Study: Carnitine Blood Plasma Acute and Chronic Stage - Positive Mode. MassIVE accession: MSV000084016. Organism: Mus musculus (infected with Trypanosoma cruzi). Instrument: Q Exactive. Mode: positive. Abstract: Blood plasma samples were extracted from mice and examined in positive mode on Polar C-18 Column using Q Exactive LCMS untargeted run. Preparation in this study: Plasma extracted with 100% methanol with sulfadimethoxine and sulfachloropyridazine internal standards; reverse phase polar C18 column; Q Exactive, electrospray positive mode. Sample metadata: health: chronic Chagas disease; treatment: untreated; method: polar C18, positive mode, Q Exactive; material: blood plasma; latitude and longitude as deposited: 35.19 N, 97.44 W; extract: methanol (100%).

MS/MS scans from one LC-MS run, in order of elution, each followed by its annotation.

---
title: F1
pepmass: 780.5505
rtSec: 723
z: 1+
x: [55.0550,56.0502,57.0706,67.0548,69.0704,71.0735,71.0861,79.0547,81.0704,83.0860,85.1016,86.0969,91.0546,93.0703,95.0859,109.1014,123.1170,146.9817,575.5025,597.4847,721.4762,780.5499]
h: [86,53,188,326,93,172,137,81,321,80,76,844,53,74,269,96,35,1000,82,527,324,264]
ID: C42H80NNaO8P+; most likely C42H80NO8P as [M+Na]+. No structure assigned. Class: Glycerophospholipids.
Peak formulas, by exact mass: 55.0550 = C4H7+; 56.0502 = C3H6N+; 57.0706 = C4H9+; 67.0548 = C5H7+; 69.0704 = C5H9+; 71.0861 = C5H11+; 79.0547 = C6H7+; 81.0704 = C6H9+; 83.0860 = C6H11+; 85.1016 = C6H13+; 86.0969 = C5H12N+; 91.0546 = C7H7+; 93.0703 = C7H9+; 95.0859 = C7H11+; 109.1014 = C8H13+; 146.9817 = C2H5NaO4P+; 780.5499 = C42H80NNaO8P+ (precursor)

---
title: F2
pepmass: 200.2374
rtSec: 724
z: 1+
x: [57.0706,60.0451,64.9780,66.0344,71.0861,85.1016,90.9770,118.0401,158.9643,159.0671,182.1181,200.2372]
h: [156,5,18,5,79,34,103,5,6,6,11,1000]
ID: The ion is C13H30N+. Class: Organonitrogen compounds.
Peak formulas, by exact mass: 57.0706 = C4H9+ (C9H21N lost); 71.0861 = C5H11+ (C8H19N lost); 85.1016 = C6H13+ (C7H17N lost); 200.2372 = C13H30N+ (precursor)

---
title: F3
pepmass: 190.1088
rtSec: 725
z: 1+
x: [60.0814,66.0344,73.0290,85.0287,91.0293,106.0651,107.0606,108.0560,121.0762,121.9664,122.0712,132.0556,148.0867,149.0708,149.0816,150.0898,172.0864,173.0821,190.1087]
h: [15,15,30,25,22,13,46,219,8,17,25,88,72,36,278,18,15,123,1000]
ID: The ion is C9H12N5+.
Peak formulas, by exact mass: 66.0344 = C4H4N+ (C5H8N4 lost); 91.0293 = C5H3N2+ (C4H9N3 lost); 106.0651 = C7H8N+ (C2H4N4 lost); 107.0606 = C6H7N2+ (C3H5N3 lost); 108.0560 = C5H6N3+ (C4H6N2 lost); 122.0712 = C6H8N3+ (C3H4N2 lost); 132.0556 = C7H6N3+ (C2H6N2 lost); 148.0867 = C8H10N3+ (CH2N2 lost); 149.0708 = C6H7N5+•; 149.0816 = C7H9N4+ (C2H3N lost); 173.0821 = C9H9N4+ (NH3 lost); 190.1087 = C9H12N5+ (precursor)

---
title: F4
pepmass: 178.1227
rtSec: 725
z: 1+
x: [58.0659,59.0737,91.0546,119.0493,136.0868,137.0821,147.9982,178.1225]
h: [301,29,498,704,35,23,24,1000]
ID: The ion is C11H16NO+.
Peak formulas, by exact mass: 58.0659 = C3H8N+ (C8H8O lost); 91.0546 = C7H7+ (C4H9NO lost); 119.0493 = C8H7O+ (C3H9N lost); 178.1225 = C11H16NO+ (precursor)
Ranked candidates for C11H16NO [M]+: trimethyl(phenacyl)azanium, C[N+](C)(C)CC(=O)c1ccccc1: 0.27; (4-formylphenyl)methyl-trimethylazanium, C[N+](C)(C)Cc1ccc(C=O)cc1: 0.07; trimethyl-(2-oxo-1-phenylethyl)azanium, C[N+](C)(C)C(C=O)c1ccccc1: 0.04; not listed: 0.62
